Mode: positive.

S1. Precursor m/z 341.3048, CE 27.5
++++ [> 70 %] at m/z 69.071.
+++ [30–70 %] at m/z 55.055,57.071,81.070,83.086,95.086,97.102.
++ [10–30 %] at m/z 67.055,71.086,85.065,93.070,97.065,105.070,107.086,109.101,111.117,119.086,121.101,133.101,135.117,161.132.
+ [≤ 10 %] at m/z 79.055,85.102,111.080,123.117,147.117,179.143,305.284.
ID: The ion is C21H41O3+.
Annotated peaks: 305.284 C21H37O+ (2 H2O lost) | 179.143 C12H19O+ | 161.132 C12H17+ | 147.117 C11H15+ | 135.117 C10H15+ | 133.101 C10H13+ | 123.117 C9H15+ | 121.101 C9H13+ | 119.086 C9H11+ | 111.117 C8H15+ | 111.080 C7H11O+ | 109.101 C8H13+ | 107.086 C8H11+ | 105.070 C8H9+ | 97.102 C7H13+ | 97.065 C6H9O+ | 95.086 C7H11+ | 93.070 C7H9+ | 85.102 C6H13+ | 85.065 C5H9O+ | 83.086 C6H11+ | 81.070 C6H9+ | 79.055 C6H7+ | 71.086 C5H11+ | 69.071 C5H9+ | 67.055 C5H7+ | 57.071 C4H9+ | 55.055 C4H7+

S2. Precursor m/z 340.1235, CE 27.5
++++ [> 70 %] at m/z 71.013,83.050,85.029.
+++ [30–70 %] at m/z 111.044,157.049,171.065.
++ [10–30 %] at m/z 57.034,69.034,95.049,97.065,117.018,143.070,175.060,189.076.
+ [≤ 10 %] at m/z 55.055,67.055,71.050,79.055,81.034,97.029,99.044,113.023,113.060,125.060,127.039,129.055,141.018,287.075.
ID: Likely formula C12H18O10 ([M+NH4]+, ion C12H22NO10+).
Annotated peaks: 287.075 C12H15O8+ (2 H2O + NH3 lost) | 189.076 C8H13O5+ | 175.060 C7H11O5+ | 171.065 C8H11O4+ | 157.049 C7H9O4+ | 143.070 C7H11O3+ | 127.039 C6H7O3+ | 125.060 C7H9O2+ | 117.018 C4H5O4+ | 113.060 C6H9O2+ | 113.023 C5H5O3+ | 111.044 C6H7O2+ | 99.044 C5H7O2+ | 97.065 C6H9O+ | 97.029 C5H5O2+ | 95.049 C6H7O+ | 85.029 C4H5O2+ | 83.050 C5H7O+ | 79.055 C6H7+ | 71.050 C4H7O+ | 71.013 C3H3O2+ | 69.034 C4H5O+ | 67.055 C5H7+ | 57.034 C3H5O+ | 55.055 C4H7+
Structure candidates for C12H18O10 [M+NH4]+, most likely first: Lepidimoic acid, CC1OC(O)C(OC2OC(C(=O)O)=CC(O)C2O)C(O)C1O (0.17) | CC(O)C(O)C(O)C(C=O)OC1OC(C(=O)O)=CC(O)C1O (0.03) | none of these (0.80)

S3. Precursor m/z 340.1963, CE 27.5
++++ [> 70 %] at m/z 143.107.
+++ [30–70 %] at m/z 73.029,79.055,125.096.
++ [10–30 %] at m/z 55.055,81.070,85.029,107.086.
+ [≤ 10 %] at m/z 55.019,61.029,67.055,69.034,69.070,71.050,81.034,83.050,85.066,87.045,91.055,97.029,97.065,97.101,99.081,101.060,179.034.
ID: Likely formula C14H26O8 ([M+NH4]+, ion C14H30NO8+).
Annotated peaks: 179.034 C9H7O4+ | 143.107 C8H15O2+ | 125.096 C8H13O+ | 107.086 C8H11+ | 97.101 C7H13+ | 97.029 C5H5O2+ | 87.045 C4H7O2+ | 85.029 C4H5O2+ | 83.050 C5H7O+ | 81.070 C6H9+ | 79.055 C6H7+ | 73.029 C3H5O2+ | 69.070 C5H9+ | 69.034 C4H5O+ | 55.055 C4H7+ | 55.019 C3H3O+

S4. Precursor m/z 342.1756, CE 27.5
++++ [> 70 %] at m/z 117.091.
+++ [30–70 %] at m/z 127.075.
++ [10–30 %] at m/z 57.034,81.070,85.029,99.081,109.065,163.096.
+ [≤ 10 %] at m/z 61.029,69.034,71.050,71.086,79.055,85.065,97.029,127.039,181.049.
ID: Likely formula C13H24O9 ([M+NH4]+, ion C13H28NO9+). Likely class: Fatty Acyls.
Annotated peaks: 163.096 C7H15O4+ | 127.075 C7H11O2+ | 117.091 C6H13O2+ | 109.065 C7H9O+ | 99.081 C6H11O+ | 97.029 C5H5O2+ | 85.065 C5H9O+ | 85.029 C4H5O2+ | 81.070 C6H9+ | 71.086 C5H11+ | 69.034 C4H5O+ | 57.034 C3H5O+

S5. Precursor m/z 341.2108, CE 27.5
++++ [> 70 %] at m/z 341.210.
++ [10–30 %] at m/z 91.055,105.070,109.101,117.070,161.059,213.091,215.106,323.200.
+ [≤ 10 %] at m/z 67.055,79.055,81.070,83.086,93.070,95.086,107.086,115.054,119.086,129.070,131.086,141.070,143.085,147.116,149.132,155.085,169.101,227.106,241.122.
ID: The ion is C22H29O3+.
Annotated peaks: 341.210 precursor | 323.200 C22H27O2+ (H2O lost) | 241.122 C16H17O2+ | 227.106 C15H15O2+ | 215.106 C14H15O2+ | 213.091 C14H13O2+ | 169.101 C13H13+ | 161.059 C10H9O2+ | 155.085 C12H11+ | 149.132 C11H17+ | 147.116 C11H15+ | 143.085 C11H11+ | 141.070 C11H9+ | 131.086 C10H11+ | 129.070 C10H9+ | 119.086 C9H11+ | 117.070 C9H9+ | 115.054 C9H7+ | 109.101 C8H13+ | 107.086 C8H11+ | 105.070 C8H9+ | 95.086 C7H11+ | 93.070 C7H9+ | 91.055 C7H7+ | 83.086 C6H11+ | 81.070 C6H9+ | 79.055 C6H7+ | 67.055 C5H7+

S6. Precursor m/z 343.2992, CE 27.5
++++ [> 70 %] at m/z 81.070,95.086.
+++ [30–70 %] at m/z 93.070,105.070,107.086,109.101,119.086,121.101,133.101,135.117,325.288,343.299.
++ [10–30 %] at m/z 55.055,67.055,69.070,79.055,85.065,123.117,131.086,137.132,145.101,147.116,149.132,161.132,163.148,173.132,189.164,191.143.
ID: The ion is C24H39O+. Likely class: Steroids and steroid derivatives.
Annotated peaks: 343.299 precursor | 191.143 C13H19O+ | 189.164 C14H21+ | 173.132 C13H17+ | 163.148 C12H19+ | 161.132 C12H17+ | 149.132 C11H17+ | 147.116 C11H15+ | 145.101 C11H13+ | 137.132 C10H17+ | 135.117 C10H15+ | 133.101 C10H13+ | 131.086 C10H11+ | 123.117 C9H15+ | 121.101 C9H13+ | 119.086 C9H11+ | 109.101 C8H13+ | 107.086 C8H11+ | 105.070 C8H9+ | 95.086 C7H11+ | 93.070 C7H9+ | 85.065 C5H9O+ | 81.070 C6H9+ | 79.055 C6H7+ | 69.070 C5H9+ | 67.055 C5H7+ | 55.055 C4H7+

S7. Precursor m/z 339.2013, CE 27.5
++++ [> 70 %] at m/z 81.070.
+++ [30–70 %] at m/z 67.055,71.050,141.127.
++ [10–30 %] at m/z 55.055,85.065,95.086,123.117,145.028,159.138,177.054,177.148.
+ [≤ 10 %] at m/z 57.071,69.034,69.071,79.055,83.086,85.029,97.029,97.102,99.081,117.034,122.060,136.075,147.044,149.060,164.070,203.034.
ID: Likely formula C15H30O8 ([M+H]+, ion C15H31O8+). Likely class: Fatty Acyls.
Annotated peaks: 177.148 C9H21O3+ | 177.054 C10H9O3+ | 159.138 C9H19O2+ | 145.028 C9H5O2+ | 141.127 C9H17O+ | 123.117 C9H15+ | 117.034 C8H5O+ | 99.081 C6H11O+ | 95.086 C7H11+ | 85.065 C5H9O+ | 85.029 C4H5O2+ | 81.070 C6H9+ | 79.055 C6H7+ | 71.050 C4H7O+ | 69.071 C5H9+ | 69.034 C4H5O+ | 67.055 C5H7+ | 57.071 C4H9+ | 55.055 C4H7+

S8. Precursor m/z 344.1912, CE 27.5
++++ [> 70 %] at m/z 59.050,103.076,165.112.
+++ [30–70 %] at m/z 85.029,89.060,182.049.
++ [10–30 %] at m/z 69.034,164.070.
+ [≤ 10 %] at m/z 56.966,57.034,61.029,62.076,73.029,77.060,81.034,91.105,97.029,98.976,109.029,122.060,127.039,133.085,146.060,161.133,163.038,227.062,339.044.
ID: Likely formula C13H26O9 ([M+NH4]+, ion C13H30NO9+). Likely class: Organooxygen compounds.
Annotated peaks: 165.112 C7H17O4+ | 133.085 C6H13O3+ | 103.076 C5H11O2+ | 97.029 C5H5O2+ | 89.060 C4H9O2+ | 85.029 C4H5O2+ | 69.034 C4H5O+ | 61.029 C2H5O2+ | 59.050 C3H7O+
Structure candidates for C13H26O9 [M+NH4]+, most likely first: COCCOCCOCCOC1OC(CO)C(O)C(O)C1O (in silico) (0.16) | none of these (0.84)

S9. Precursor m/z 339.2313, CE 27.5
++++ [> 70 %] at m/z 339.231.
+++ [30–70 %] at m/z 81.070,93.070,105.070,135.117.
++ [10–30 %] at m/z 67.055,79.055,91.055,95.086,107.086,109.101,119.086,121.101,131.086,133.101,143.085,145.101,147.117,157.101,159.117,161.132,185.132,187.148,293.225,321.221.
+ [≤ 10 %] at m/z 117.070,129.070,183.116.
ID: The ion is C23H31O2+. Likely class: Steroids and steroid derivatives.
Annotated peaks: 339.231 precursor | 321.221 C23H29O+ (H2O lost) | 187.148 C14H19+ | 185.132 C14H17+ | 183.116 C14H15+ | 161.132 C12H17+ | 159.117 C12H15+ | 157.101 C12H13+ | 147.117 C11H15+ | 145.101 C11H13+ | 143.085 C11H11+ | 135.117 C10H15+ | 133.101 C10H13+ | 131.086 C10H11+ | 129.070 C10H9+ | 121.101 C9H13+ | 119.086 C9H11+ | 117.070 C9H9+ | 109.101 C8H13+ | 107.086 C8H11+ | 105.070 C8H9+ | 95.086 C7H11+ | 93.070 C7H9+ | 91.055 C7H7+ | 81.070 C6H9+ | 79.055 C6H7+ | 67.055 C5H7+

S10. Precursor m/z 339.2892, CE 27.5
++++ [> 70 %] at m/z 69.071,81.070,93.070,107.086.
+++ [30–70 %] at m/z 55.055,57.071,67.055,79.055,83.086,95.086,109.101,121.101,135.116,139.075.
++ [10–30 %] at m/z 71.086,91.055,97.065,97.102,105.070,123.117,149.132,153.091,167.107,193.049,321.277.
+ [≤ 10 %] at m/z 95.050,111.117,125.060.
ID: Likely formula C21H40O4 ([M+H-H2O]+, ion C21H39O3+). Likely class: Glycerolipids.
Annotated peaks: 167.107 C10H15O2+ | 153.091 C9H13O2+ | 149.132 C11H17+ | 139.075 C8H11O2+ | 135.116 C10H15+ | 125.060 C7H9O2+ | 123.117 C9H15+ | 121.101 C9H13+ | 111.117 C8H15+ | 109.101 C8H13+ | 107.086 C8H11+ | 105.070 C8H9+ | 97.102 C7H13+ | 97.065 C6H9O+ | 95.086 C7H11+ | 95.050 C6H7O+ | 93.070 C7H9+ | 91.055 C7H7+ | 83.086 C6H11+ | 81.070 C6H9+ | 79.055 C6H7+ | 71.086 C5H11+ | 69.071 C5H9+ | 67.055 C5H7+ | 57.071 C4H9+ | 55.055 C4H7+

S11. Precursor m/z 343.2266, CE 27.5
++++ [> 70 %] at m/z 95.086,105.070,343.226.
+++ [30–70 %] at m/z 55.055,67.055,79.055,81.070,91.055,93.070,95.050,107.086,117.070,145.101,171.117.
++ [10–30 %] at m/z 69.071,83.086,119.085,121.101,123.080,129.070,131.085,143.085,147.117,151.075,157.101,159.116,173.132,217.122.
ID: The ion is C22H31O3+.
Annotated peaks: 343.226 precursor | 217.122 C14H17O2+ | 173.132 C13H17+ | 171.117 C13H15+ | 159.116 C12H15+ | 157.101 C12H13+ | 151.075 C9H11O2+ | 147.117 C11H15+ | 145.101 C11H13+ | 143.085 C11H11+ | 131.085 C10H11+ | 129.070 C10H9+ | 123.080 C8H11O+ | 121.101 C9H13+ | 119.085 C9H11+ | 117.070 C9H9+ | 107.086 C8H11+ | 105.070 C8H9+ | 95.086 C7H11+ | 95.050 C6H7O+ | 93.070 C7H9+ | 91.055 C7H7+ | 83.086 C6H11+ | 81.070 C6H9+ | 79.055 C6H7+ | 69.071 C5H9+ | 67.055 C5H7+ | 55.055 C4H7+

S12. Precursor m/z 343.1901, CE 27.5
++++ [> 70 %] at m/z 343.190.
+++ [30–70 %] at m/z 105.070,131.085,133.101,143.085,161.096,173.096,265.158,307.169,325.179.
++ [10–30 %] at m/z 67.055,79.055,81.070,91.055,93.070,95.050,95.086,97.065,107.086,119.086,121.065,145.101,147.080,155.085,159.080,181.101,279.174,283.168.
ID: The ion is C21H27O4+. Likely class: Steroids and steroid derivatives.
Annotated peaks: 343.190 precursor | 325.179 C21H25O3+ (H2O lost) | 307.169 C21H23O2+ (2 H2O lost) | 279.174 C20H23O+ (CH2O2 + H2O lost) | 181.101 C14H13+ | 173.096 C12H13O+ | 161.096 C11H13O+ | 159.080 C11H11O+ | 155.085 C12H11+ | 147.080 C10H11O+ | 145.101 C11H13+ | 143.085 C11H11+ | 133.101 C10H13+ | 131.085 C10H11+ | 121.065 C8H9O+ | 119.086 C9H11+ | 107.086 C8H11+ | 105.070 C8H9+ | 97.065 C6H9O+ | 95.086 C7H11+ | 95.050 C6H7O+ | 93.070 C7H9+ | 91.055 C7H7+ | 81.070 C6H9+ | 79.055 C6H7+ | 67.055 C5H7+

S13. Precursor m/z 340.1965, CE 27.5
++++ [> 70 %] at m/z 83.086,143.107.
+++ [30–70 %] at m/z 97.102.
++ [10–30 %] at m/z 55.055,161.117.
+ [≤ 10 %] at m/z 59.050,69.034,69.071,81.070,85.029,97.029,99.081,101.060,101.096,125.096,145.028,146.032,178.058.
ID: Likely formula C14H26O8 ([M+NH4]+, ion C14H30NO8+). Likely class: Fatty Acyls.
Annotated peaks: 161.117 C8H17O3+ | 143.107 C8H15O2+ | 125.096 C8H13O+ | 99.081 C6H11O+ | 97.102 C7H13+ | 85.029 C4H5O2+ | 83.086 C6H11+ | 81.070 C6H9+ | 69.034 C4H5O+ | 55.055 C4H7+

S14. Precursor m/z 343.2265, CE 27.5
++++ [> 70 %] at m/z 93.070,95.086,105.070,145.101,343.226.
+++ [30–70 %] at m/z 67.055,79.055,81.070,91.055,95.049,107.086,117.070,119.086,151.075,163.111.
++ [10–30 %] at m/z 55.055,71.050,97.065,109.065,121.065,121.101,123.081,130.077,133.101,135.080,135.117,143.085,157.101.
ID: The ion is C22H31O3+.
Annotated peaks: 343.226 precursor | 163.111 C11H15O+ | 157.101 C12H13+ | 151.075 C9H11O2+ | 145.101 C11H13+ | 143.085 C11H11+ | 135.117 C10H15+ | 135.080 C9H11O+ | 133.101 C10H13+ | 130.077 C10H10+• | 123.081 C8H11O+ | 121.101 C9H13+ | 121.065 C8H9O+ | 119.086 C9H11+ | 117.070 C9H9+ | 109.065 C7H9O+ | 107.086 C8H11+ | 105.070 C8H9+ | 97.065 C6H9O+ | 95.086 C7H11+ | 95.049 C6H7O+ | 93.070 C7H9+ | 91.055 C7H7+ | 81.070 C6H9+ | 79.055 C6H7+ | 71.050 C4H7O+ | 67.055 C5H7+ | 55.055 C4H7+

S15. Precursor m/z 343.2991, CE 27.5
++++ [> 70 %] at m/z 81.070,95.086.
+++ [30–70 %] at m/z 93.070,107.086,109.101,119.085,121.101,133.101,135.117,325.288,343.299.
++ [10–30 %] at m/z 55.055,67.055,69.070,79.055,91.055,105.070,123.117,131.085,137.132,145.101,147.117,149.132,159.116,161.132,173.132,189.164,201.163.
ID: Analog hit: FA 20:3 | [M+H-H2O]+ | delta +54.0470 | +C4H6. Ion formula C24H39O+. The formula is firmer than the structure.
Annotated peaks: 343.299 precursor | 325.288 C24H37+ (H2O lost) | 201.163 C15H21+ | 189.164 C14H21+ | 173.132 C13H17+ | 161.132 C12H17+ | 159.116 C12H15+ | 149.132 C11H17+ | 147.117 C11H15+ | 145.101 C11H13+ | 137.132 C10H17+ | 135.117 C10H15+ | 133.101 C10H13+ | 131.085 C10H11+ | 123.117 C9H15+ | 121.101 C9H13+ | 119.085 C9H11+ | 109.101 C8H13+ | 107.086 C8H11+ | 105.070 C8H9+ | 95.086 C7H11+ | 93.070 C7H9+ | 91.055 C7H7+ | 81.070 C6H9+ | 79.055 C6H7+ | 69.070 C5H9+ | 67.055 C5H7+ | 55.055 C4H7+

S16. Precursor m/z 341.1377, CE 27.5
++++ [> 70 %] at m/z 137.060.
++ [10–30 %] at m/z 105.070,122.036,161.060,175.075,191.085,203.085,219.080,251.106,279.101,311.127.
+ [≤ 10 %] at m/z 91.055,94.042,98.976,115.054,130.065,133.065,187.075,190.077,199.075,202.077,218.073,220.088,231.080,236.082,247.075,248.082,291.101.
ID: The ion is C20H21O5+.
Annotated peaks: 311.127 C19H19O4+ (CH2O lost) | 279.101 C18H15O3+ (C2H6O2 lost) | 251.106 C17H15O2+ (C3H6O3 lost) | 247.075 C17H11O2+ (C3H10O3 lost) | 231.080 C17H11O+ | 219.080 C16H11O+ | 203.085 C16H11+ | 199.075 C13H11O2+ | 191.085 C15H11+ | 187.075 C12H11O2+ | 175.075 C11H11O2+ | 161.060 C10H9O2+ | 137.060 C8H9O2+ | 133.065 C9H9O+ | 122.036 C7H6O2+• | 115.054 C9H7+ | 105.070 C8H9+ | 91.055 C7H7+

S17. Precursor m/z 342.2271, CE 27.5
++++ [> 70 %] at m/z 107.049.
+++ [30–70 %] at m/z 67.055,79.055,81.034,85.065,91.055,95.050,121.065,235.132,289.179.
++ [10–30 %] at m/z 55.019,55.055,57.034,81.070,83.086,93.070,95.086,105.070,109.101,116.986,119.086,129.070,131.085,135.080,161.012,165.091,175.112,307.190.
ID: Likely formula C18H28O5 ([M+NH4]+, ion C18H32NO5+).
Annotated peaks: 307.190 C18H27O4+ (H2O + NH3 lost) | 289.179 C18H25O3+ (2 H2O + NH3 lost) | 175.112 C12H15O+ | 165.091 C10H13O2+ | 135.080 C9H11O+ | 131.085 C10H11+ | 129.070 C10H9+ | 121.065 C8H9O+ | 119.086 C9H11+ | 109.101 C8H13+ | 107.049 C7H7O+ | 105.070 C8H9+ | 95.086 C7H11+ | 95.050 C6H7O+ | 93.070 C7H9+ | 91.055 C7H7+ | 85.065 C5H9O+ | 83.086 C6H11+ | 81.070 C6H9+ | 81.034 C5H5O+ | 79.055 C6H7+ | 67.055 C5H7+ | 57.034 C3H5O+ | 55.055 C4H7+ | 55.019 C3H3O+

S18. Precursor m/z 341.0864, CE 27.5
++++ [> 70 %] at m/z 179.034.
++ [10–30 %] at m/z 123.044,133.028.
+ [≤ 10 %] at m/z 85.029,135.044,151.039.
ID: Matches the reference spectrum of Esculin. Formula C15H16O9, ion [M+H]+, structure Oc1cc2oc(=O)ccc2cc1OC1OC(CO)C(O)C(O)C1O. Ambiguous: Cichoriin (O=c1ccc2cc(O)c(OC3OC(CO)C(O)C(O)C3O)cc2o1) fits too. Compound class: Phenylpropanoids and polyketides > Coumarins and derivatives.
Annotated peaks: 179.034 C9H7O4+ | 151.039 C8H7O3+ | 135.044 C8H7O2+ | 133.028 C8H5O2+ | 123.044 C7H7O2+ | 85.029 C4H5O2+

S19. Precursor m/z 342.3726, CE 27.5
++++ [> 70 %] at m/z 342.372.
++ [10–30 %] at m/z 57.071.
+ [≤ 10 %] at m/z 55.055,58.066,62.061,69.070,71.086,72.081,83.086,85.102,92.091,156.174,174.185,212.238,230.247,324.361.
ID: Likely formula C22H47NO ([M+H]+, ion C22H48NO+). Likely class: Organonitrogen compounds.
Annotated peaks: 342.372 precursor | 230.247 C14H32NO+ | 212.238 C14H30N+ | 174.185 C10H24NO+ | 156.174 C10H22N+ | 85.102 C6H13+ | 72.081 C4H10N+ | 71.086 C5H11+ | 69.070 C5H9+ | 62.061 C2H8NO+ | 58.066 C3H8N+ | 57.071 C4H9+
Structure candidates for C22H47NO [M+H]+, most likely first: CCCCCCCCCCCCN(CCO)CCCCCCCC (in silico) (0.11) | none of these (0.89)

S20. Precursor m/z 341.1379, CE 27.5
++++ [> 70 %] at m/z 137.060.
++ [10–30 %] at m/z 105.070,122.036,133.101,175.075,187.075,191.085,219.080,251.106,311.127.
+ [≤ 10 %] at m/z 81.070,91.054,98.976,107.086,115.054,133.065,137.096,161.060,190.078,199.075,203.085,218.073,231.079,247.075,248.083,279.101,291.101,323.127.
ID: The ion is C20H21O5+.
Annotated peaks: 323.127 C20H19O4+ (H2O lost) | 311.127 C19H19O4+ (CH2O lost) | 291.101 C19H15O3+ (CH6O2 lost) | 251.106 C17H15O2+ (C3H6O3 lost) | 247.075 C17H11O2+ (C3H10O3 lost) | 219.080 C16H11O+ | 203.085 C16H11+ | 199.075 C13H11O2+ | 191.085 C15H11+ | 187.075 C12H11O2+ | 175.075 C11H11O2+ | 161.060 C10H9O2+ | 137.096 C9H13O+ | 137.060 C8H9O2+ | 133.101 C10H13+ | 133.065 C9H9O+ | 122.036 C7H6O2+• | 115.054 C9H7+ | 107.086 C8H11+ | 105.070 C8H9+ | 91.054 C7H7+ | 81.070 C6H9+

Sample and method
Organism listed for the study: Crataegus pinnatifida
Mass spectrometer: Q Exactive
Data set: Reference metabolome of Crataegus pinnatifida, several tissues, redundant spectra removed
